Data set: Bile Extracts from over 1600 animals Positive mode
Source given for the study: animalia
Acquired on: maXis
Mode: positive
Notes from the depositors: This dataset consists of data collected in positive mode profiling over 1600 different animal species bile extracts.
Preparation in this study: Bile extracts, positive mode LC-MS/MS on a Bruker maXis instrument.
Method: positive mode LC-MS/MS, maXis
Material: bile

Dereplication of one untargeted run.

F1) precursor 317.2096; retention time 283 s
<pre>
105.070;103 = C8H9+
109.101;89 = C8H13+
123.118;180 = C9H15+
131.086;94 = C10H11+
133.103;72
143.086;90 = C11H11+
145.103;98
147.117;123 = C11H15+
149.097;268
155.086;150 = C12H11+
159.117;164 = C12H15+
163.112;93 = C11H15O+
169.102;78 = C13H13+
171.079;92 = C12H11O+
171.117;123 = C13H15+
173.131;77 = C13H17+
175.112;194 = C12H15O+
183.116;99 = C14H15+
185.135;86
187.076;999 = C12H11O2+
187.112;85 = C13H15O+
188.078;188
189.128;95 = C13H17O+
197.133;341 = C15H17+
198.137;86
199.076;147
209.132;71
211.147;278 = C16H19+
213.091;235
215.145;124
243.210;190 = C18H27+
253.194;460 = C19H25+
254.201;151 = C19H26+•
271.205;261 = C19H27O+
299.200;111 = C20H27O2+
317.208;462 = precursor
</pre>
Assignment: The ion is C20H29O3+. Estimated probability 1.00.

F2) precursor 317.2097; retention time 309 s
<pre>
105.070;265 = C8H9+
107.088;362
109.102;531 = C8H13+
119.085;463 = C9H11+
121.102;895
123.119;497
131.087;338
133.102;457 = C10H13+
143.086;306 = C11H11+
145.101;780 = C11H13+
147.117;999 = C11H15+
149.097;786 = C10H13O+
157.097;266
159.118;465 = C12H15+
161.136;262
163.112;653 = C11H15O+
169.100;341
171.118;620 = C13H15+
173.133;500 = C13H17+
183.117;449 = C14H15+
185.133;602 = C14H17+
187.148;320 = C14H19+
197.131;861 = C15H17+
199.149;284 = C15H19+
209.129;312
211.146;547
215.143;415 = C15H19O+
236.157;372 = C18H20+•
243.205;473
253.195;783 = C19H25+
254.198;332
269.184;364
271.202;873
299.201;304 = C20H27O2+
315.196;558
317.211;436 = precursor
</pre>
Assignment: The ion is C20H29O3+. Estimated probability 1.00.
Candidates, with the chance of each: Gibberellin A12 aldehyde, C=C1CC23CC1CCC2C1(C)CCCC(C)(C(=O)O)C1C3C=O as [M+H]+ 20%; CC(C)C1(O)C=C2C(=O)CC3C(C)(C(=O)O)CCCC3(C)C2CC1 as [M+H-H2O]+ 5%; CC(C)c1ccc2c(c1)C(O)CC1C(C)(C(=O)O)CCCC21C as [M+H]+ 5%; C=C1C(=O)C23CCC4C(C)(C(=O)O)CCCC4(C)C2CCC1C3 as [M+H]+ 4%; 12-hydroxy-kaura-9(11),16-dien-18-oic acid, C=C1CC23CCC4C(C)(C(=O)O)CCCC4(C)C2=CC(O)C1C3 as [M+H]+ 3%; something else 63%

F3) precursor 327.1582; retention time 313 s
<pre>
158.103;46
159.113;46
199.063;76
209.096;45 = C15H13O+
211.111;278 = C15H15O+
212.117;81
213.096;58
213.123;151
215.100;62
223.073;44
224.081;73
225.088;145
238.097;404
239.107;772 = C16H15O2+
240.115;174 = C16H16O2+•
241.080;50
241.119;95
251.044;47
253.128;86
253.157;89 = C18H21O+
254.130;84
255.162;48
266.127;112
267.131;58
281.153;999 = C19H21O2+
282.158;276
283.131;47 = C18H19O3+
283.169;161 = C19H23O2+
284.140;118 = C18H20O3+•
285.143;53
299.070;49
299.166;656 = C19H23O3+
300.158;113
325.177;52
325.284;109
327.159;163 = precursor
</pre>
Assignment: The ion is C20H23O4+. Estimated probability 1.00.
Candidates for C20H22O4 [M+H]+, with the chance of each: triptonolide, CC(C)c1ccc2c(c1O)C(=O)CC1C3=C(CCC21C)C(=O)OC3 8%; CC(C)c1cc2c(cc1O)C1(C)CCCC3(C)C(=O)OC(=C31)C2=O 5%; something else 87%

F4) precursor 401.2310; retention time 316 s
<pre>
95.087;127
105.070;116 = C8H9+
107.088;145
119.088;107
121.100;394 = C9H13+
131.085;196 = C10H11+
133.100;305 = C10H13+
135.114;134
145.101;196 = C11H13+
147.117;414 = C11H15+
159.116;348 = C12H15+
161.130;228
169.100;177 = C13H13+
171.118;130
173.132;480 = C13H17+
175.149;310 = C13H19+
185.134;110
193.120;164
199.147;153 = C15H19+
201.126;122 = C14H17O+
205.126;125
211.152;145
213.167;136
219.141;302
227.140;206
253.152;119
257.155;133 = C17H21O2+
271.169;142 = C18H23O2+
273.144;163
281.224;497
309.219;596
327.230;999 = C22H31O2+
328.235;213
337.216;177 = C23H29O2+
355.228;585 = C23H31O3+
356.234;115
</pre>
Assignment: The ion is C24H33O5+. Estimated probability 1.00.
Candidates, with the chance of each: CC(C)C1=CC23CCC4C(C)(C(=O)O)CCCC4(C)C2CC1C1C(=O)OC(=O)C13 as [M+H]+ 10%; CC(C)C1=CC23CCC4C(C)(C(=O)O)CCCC4(C)C2CC1C(C(=O)O)C3C(=O)O as [M+H-H2O]+ 9%; something else 81%

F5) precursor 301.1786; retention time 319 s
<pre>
95.088;143
107.087;128
109.101;679 = C8H13+
117.070;146 = C9H9+
129.070;97 = C10H9+
131.086;999 = C10H11+
132.088;116
133.065;555 = C9H9O+
134.061;84
141.067;86
143.084;410
145.101;871 = C11H13+
146.105;116
147.078;127
147.116;156 = C11H15+
155.086;275 = C12H11+
156.092;100
157.099;100
159.110;78
171.115;137
173.131;106
183.117;172 = C14H15+
185.099;221
197.135;208
199.113;136
199.148;176 = C15H19+
211.148;325 = C16H19+
212.153;106
213.129;99 = C15H17O+
253.196;135
255.176;852 = C18H23O+
256.177;190
281.224;268
284.177;103 = C19H24O2+•
299.197;290
301.175;440
</pre>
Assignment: The ion is C19H25O3+. Estimated probability 1.00.

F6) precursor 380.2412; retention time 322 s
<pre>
105.072;629
107.085;544 = C8H11+
119.050;86 = C8H7O+
121.102;277 = C9H13+
135.082;200
147.117;149 = C11H15+
149.098;252
151.113;123
153.128;262 = C10H17O+
165.093;91
167.108;231
169.100;206 = C13H13+
171.117;94 = C13H15+
181.123;362 = C11H17O2+
183.116;338 = C14H15+
185.133;238 = C14H17+
193.085;345 = C11H13O3+
197.132;441 = C15H17+
199.147;161 = C15H19+
225.161;287
239.179;801 = C18H23+
240.181;179
241.193;864
242.196;135
243.172;968
244.174;141
257.189;205 = C18H25O+
267.176;239
285.184;999 = C19H25O2+
286.185;156
287.198;143
299.200;398 = C20H27O2+
301.214;97 = C20H29O2+
313.183;85
317.210;483 = C20H29O3+
345.207;121 = C21H29O4+
</pre>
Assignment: Likely formula C21H30O5 ([M+NH4]+, ion C21H34NO5+). Estimated probability 0.92.
Candidates for C21H30O5 [M+NH4]+, with the chance of each: C=C1C(=O)OC23CCC4C(C)(C(=O)OC)CCCC4(C)C2CCC1(O)C3 13%; something else 87%

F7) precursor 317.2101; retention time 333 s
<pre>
105.070;195 = C8H9+
107.088;277
119.084;182
121.100;181 = C9H13+
131.085;449 = C10H11+
133.099;186
145.104;397
147.081;444 = C10H11O+
147.116;469 = C11H15+
149.094;233
159.117;299 = C12H15+
161.097;268
161.133;160
169.102;163
171.084;224
171.119;281
173.133;529 = C13H17+
175.114;166
185.132;177 = C14H17+
187.114;296
187.148;343
189.127;354 = C13H17O+
195.114;194
197.131;193 = C15H17+
199.150;263
209.133;165
211.150;199
213.126;284 = C15H17O+
241.196;194
251.176;360
253.197;351
269.188;518 = C19H25O+
270.193;187
271.205;471 = C19H27O+
272.209;160
315.194;999
</pre>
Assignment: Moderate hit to 9-hydroxy-1,4a-dimethyl-7-propan-2-yl-2,3,4,9,10,10a-hexahydrophenanthrene-1-carboxylic acid, CC(C)c1ccc2c(c1)C(O)CC1C(C)(C(=O)O)CCCC21C; C20H28O3 as [M+H]+. The formula is firmer than the structure.

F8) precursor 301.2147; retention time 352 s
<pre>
121.103;43
131.083;50
145.101;999 = C11H13+
146.105;135
147.117;108 = C11H15+
157.103;42
159.118;66
169.101;55 = C13H13+
171.119;67
185.132;52 = C14H17+
187.112;85 = C13H15O+
197.133;106 = C15H17+
211.149;65 = C16H19+
253.190;62
255.215;45
284.179;89
299.200;536
</pre>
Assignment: The ion is C20H29O2+. Estimated probability 0.99.

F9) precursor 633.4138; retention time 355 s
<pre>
145.103;43
149.097;72
187.112;166 = C13H15O+
253.195;303 = C19H25+
254.197;55
271.204;558 = C19H27O+
272.209;101
299.199;312 = C20H27O2+
300.204;85
315.194;382 = C20H27O3+
316.196;101
317.209;999 = C20H29O3+
318.213;229
319.218;40
339.193;59 = C22H27O3+
</pre>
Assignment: The ion is C40H57O6+. Class: Prenol lipids. Estimated probability 0.98.

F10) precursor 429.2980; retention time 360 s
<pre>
133.101;138 = C10H13+
143.086;102 = C11H11+
145.102;220 = C11H13+
155.085;479 = C12H11+
157.100;240 = C12H13+
159.117;159 = C12H15+
161.097;175
169.100;246
171.116;146 = C13H15+
173.096;655 = C12H13O+
173.134;137 = C13H17+
183.116;656 = C14H15+
185.132;178 = C14H17+
195.119;209
197.132;322 = C15H17+
209.131;328
210.138;491
211.148;398 = C16H19+
213.124;147
223.148;171 = C17H19+
227.139;124
241.157;113
242.164;107
249.159;104
251.176;123
253.158;104 = C18H21O+
267.172;303 = C19H23O+
268.181;150 = C19H24O+•
275.199;171 = C18H27O2+
353.247;999 = C24H33O2+
354.247;277
365.283;221 = C26H37O+
393.280;376 = C27H37O2+
394.279;175
411.288;947 = C27H39O3+
412.296;222 = C27H40O3+•
</pre>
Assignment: The ion is C27H41O4+. Class: Steroids and steroid derivatives. Estimated probability 1.00.

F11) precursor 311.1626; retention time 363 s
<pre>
147.083;90
181.102;70 = C14H13+
195.076;73
195.115;268 = C15H15+
196.117;61
197.097;59 = C14H13O+
199.112;55 = C14H15O+
205.104;66
207.078;42
207.115;43
208.089;140 = C15H12O+•
209.097;63 = C15H13O+
210.099;43
211.114;109
213.130;47
222.103;358 = C16H14O+•
223.111;999 = C16H15O+
224.115;281
225.124;149
226.132;47
237.131;96
237.164;115 = C18H21+
241.124;64
250.136;124 = C18H18O+•
265.109;82
265.158;942 = C19H21O+
266.160;186
267.175;115 = C19H23O+
268.151;68
283.130;50
283.169;225 = C19H23O2+
284.171;73
</pre>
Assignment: The ion is C20H23O3+. Estimated probability 0.99.

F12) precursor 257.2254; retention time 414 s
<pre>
95.087;177
97.101;196 = C7H13+
105.071;752
106.075;70
107.086;407 = C8H11+
109.099;255
117.070;233 = C9H9+
119.084;887 = C9H11+
121.087;84
121.104;186
123.116;218 = C9H15+
129.073;69
131.087;550
132.086;89
133.102;669 = C10H13+
134.100;94
135.118;287 = C10H15+
145.102;644 = C11H13+
146.104;82
147.118;999 = C11H15+
149.129;276
159.117;368 = C12H15+
160.120;130
161.133;824 = C12H17+
162.136;146
163.146;104
172.121;85
173.134;485
175.148;504 = C13H19+
176.156;86
187.148;785 = C14H19+
189.163;128 = C14H21+
201.163;993 = C15H21+
202.169;362
203.178;135
215.178;78
</pre>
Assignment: The ion is C19H29+. Estimated probability 0.99.

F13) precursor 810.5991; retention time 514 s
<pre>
146.981;88
184.074;999 = C5H15NO4P+
185.079;40
625.514;41 = C34H74O7P+
807.558;139
808.578;141
</pre>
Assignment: Likely formula C46H84NO8P ([M+H]+, ion C46H85NO8P+). Estimated probability 0.93.

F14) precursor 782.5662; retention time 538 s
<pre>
146.982;999 = C2H5NaO4P+
164.994;91
184.072;696
239.234;43
577.517;300
578.523;104
599.495;470
600.502;183
601.515;55
723.497;280 = C39H73NaO8P+
724.498;196
782.568;279 = precursor
</pre>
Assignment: Likely formula C42H82NO8P ([M+Na]+, ion C42H82NNaO8P+). Class: Glycerophospholipids. Estimated probability 0.95.

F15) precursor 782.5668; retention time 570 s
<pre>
95.088;60
107.089;54
133.105;43
146.942;53
146.983;999 = C4H4O4P+
147.980;51 = C3H3NO4P+
158.960;47
164.914;56
164.992;71 = C2H7NaO5P+
184.073;454
216.910;59
226.944;55
241.246;40
307.199;58
311.191;51
467.269;48
577.485;140
577.523;178
578.465;47
578.521;112
579.475;42
599.501;372
600.428;98
600.504;186
600.562;45
645.534;42
723.412;89
723.486;331
724.357;45
724.504;218
779.523;50
780.508;92
780.577;63
782.566;212 = precursor
</pre>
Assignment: Likely formula C42H82NO8P ([M+Na]+, ion C42H82NNaO8P+). Estimated probability 0.90.

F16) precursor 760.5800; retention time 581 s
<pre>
158.959;49
184.072;999 = C5H15NO4P+
185.083;46
226.951;81
757.583;44
758.571;49
760.588;72 = precursor
</pre>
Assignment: PC 34:1, C42H82NO8P, [M+H]+; phosphatidylcholine by its class-specific fragments. Only the total of carbons and double bonds is known.

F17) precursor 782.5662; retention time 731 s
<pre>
146.982;999 = C2H5NaO4P+
164.994;47
184.072;364
226.948;62
577.434;42 = C33H63NaO4P+
577.516;201
578.522;103
599.499;401
600.487;109
601.512;45
723.498;217 = C39H73NaO8P+
724.495;126
782.563;257 = precursor
</pre>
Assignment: [M+Na]+ of PC 34:1, C42H82NO8P. Estimated probability 0.93.
